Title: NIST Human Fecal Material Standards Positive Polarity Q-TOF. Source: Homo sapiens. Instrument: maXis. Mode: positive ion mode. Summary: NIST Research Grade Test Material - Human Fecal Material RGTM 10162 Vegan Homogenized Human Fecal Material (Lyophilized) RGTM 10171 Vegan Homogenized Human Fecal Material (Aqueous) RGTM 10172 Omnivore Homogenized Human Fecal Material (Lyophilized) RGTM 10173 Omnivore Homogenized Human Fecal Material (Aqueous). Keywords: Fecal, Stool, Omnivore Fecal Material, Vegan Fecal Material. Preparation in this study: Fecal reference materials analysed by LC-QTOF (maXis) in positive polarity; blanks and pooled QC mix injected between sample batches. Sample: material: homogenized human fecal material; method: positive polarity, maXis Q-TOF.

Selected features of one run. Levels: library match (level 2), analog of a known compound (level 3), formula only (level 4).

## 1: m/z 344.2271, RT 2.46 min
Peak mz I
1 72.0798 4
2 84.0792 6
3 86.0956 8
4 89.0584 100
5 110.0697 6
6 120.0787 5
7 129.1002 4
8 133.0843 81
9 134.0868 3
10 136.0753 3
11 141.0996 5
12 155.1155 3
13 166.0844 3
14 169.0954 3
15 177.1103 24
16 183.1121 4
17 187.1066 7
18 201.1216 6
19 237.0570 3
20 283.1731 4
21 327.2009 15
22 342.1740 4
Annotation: C14H30O8, seen as [M+NH4]+; assigned to heptaethylene glycol, OCCOCCOCCOCCOCCOCCOCCO. Class: Organooxygen compounds. Confidence 0.92.
Annotated peaks: 283.1731 C12H27O7+ (piece *OCCOCCOCCOCCOCCOCCO); 177.1103 C8H17O4+ (piece *CCOCCOCCOCCO); 133.0843 C6H13O3+ (piece *CCOCCOCCO); 89.0584 C4H9O2+ (piece *CCOCCO)
Structure candidates for C14H30O8 [M+NH4]+, most likely first: heptaethylene glycol, OCCOCCOCCOCCOCCOCCOCCO, p=0.92; none of these, p=0.08

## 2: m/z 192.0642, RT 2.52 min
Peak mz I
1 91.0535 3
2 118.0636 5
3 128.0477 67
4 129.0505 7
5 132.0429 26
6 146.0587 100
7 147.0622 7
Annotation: Neutral formula C10H9NO3 ([M+H]+); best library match (2-oxo-2,3-dihydro-1H-indol-3-yl)acetic acid, SMILES O=C(O)CC1C(O)=Nc2ccccc21. The isomer 2-oxo-1,2,3,4-tetrahydroquinoline-4-carboxylic acid (O=C1CC(C(=O)O)c2ccccc2N1) fits about as well. Class: Indoles and derivatives.
Annotated peaks: 146.0587 C9H8NO+; 132.0429 C8H6NO+; 128.0477 C9H6N+; 118.0636 C8H8N+; 91.0535 C7H7+

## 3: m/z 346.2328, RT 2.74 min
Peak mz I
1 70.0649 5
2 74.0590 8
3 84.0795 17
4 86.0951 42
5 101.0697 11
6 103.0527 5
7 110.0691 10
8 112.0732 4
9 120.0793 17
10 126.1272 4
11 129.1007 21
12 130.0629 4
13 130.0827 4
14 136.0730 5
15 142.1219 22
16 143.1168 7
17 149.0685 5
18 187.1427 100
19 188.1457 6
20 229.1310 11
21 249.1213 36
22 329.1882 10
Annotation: Likely formula C16H31N3O5 ([M+H]+, ion C16H32N3O5+). Confidence 0.97.
Annotated peaks: 229.1310 C14H17N2O+; 187.1427 C9H19N2O2+; 149.0685 C8H9N2O+; 143.1168 C7H15N2O+; 142.1219 C8H16NO+; 136.0730 C8H10NO+; 129.1007 C6H13N2O+; 120.0793 C8H10N+; 112.0732 C6H10NO+; 110.0691 C5H8N3+; 103.0527 C8H7+; 101.0697 C4H9N2O+; 86.0951 C5H12N+; 84.0795 C5H10N+; 74.0590 C3H8NO+; 70.0649 C4H8N+

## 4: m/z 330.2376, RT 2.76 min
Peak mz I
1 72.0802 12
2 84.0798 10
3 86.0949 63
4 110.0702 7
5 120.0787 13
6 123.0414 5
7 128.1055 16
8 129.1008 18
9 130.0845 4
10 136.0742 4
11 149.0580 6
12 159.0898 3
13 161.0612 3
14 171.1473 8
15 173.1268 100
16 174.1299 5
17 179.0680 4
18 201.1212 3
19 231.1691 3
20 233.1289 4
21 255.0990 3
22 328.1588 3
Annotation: Likely formula C16H31N3O4 ([M+H]+, ion C16H32N3O4+). Confidence 0.96.
Annotated peaks: 179.0680 C10H11O3+; 173.1268 C8H17N2O2+; 171.1473 C9H19N2O+; 149.0580 C9H9O2+; 129.1008 C6H13N2O+; 128.1055 C7H14NO+; 120.0787 C8H10N+; 110.0702 C5H8N3+; 86.0949 C5H12N+; 84.0798 C5H10N+; 72.0802 C4H10N+

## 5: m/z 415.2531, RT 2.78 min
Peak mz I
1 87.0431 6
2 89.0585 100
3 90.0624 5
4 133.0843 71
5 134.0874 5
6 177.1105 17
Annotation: [M+H]+ of C18H38O10. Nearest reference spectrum Nonaethylene glycol, OCCOCCOCCOCCOCCOCCOCCOCCOCCO; the fit is partial, so an isomer is as likely. Compound class: Organic oxygen compounds / Organooxygen compounds.
Annotated peaks: 177.1105 C8H17O4+; 133.0843 C6H13O3+; 89.0585 C4H9O2+; 87.0431 C4H7O2+
